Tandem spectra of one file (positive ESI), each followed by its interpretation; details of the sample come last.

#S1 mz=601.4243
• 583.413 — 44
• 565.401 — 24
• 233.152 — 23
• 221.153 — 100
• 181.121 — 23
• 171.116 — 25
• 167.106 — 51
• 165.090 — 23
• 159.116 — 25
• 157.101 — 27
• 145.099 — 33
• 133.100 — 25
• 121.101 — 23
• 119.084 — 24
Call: Composition C40H57O4+; not identified further. Eluted at 635 s.

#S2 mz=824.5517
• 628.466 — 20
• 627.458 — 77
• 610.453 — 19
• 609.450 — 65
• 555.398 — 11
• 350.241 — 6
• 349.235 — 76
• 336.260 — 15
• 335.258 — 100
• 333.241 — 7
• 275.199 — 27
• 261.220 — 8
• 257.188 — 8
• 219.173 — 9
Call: Unknown. Eluted at 632 s.

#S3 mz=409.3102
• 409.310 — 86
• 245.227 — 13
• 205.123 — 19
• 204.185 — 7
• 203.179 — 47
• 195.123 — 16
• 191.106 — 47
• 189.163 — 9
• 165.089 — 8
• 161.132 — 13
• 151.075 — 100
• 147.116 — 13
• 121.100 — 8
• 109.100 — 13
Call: Composition C28H41O2+; not identified further. Likely class: Prenol lipids. Eluted at 629 s.

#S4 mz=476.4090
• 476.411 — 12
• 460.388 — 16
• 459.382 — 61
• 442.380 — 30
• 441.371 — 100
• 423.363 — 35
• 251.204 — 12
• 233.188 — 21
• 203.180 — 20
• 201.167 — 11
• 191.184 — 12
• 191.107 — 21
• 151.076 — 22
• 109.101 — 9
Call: Likely formula C30H50O3 ([M+NH4]+, ion C30H54NO3+). Eluted at 633 s.

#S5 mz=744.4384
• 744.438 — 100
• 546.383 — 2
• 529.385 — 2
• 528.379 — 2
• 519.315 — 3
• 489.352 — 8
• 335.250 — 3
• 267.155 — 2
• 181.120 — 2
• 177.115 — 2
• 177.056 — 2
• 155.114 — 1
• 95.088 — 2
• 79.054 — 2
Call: No annotation. Eluted at 634 s.

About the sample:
Species: Euphorbia hirta
MS platform: Maxis II q-TOF
Preparation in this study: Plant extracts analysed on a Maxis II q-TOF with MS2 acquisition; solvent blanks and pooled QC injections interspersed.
Dataset: Various plant parts
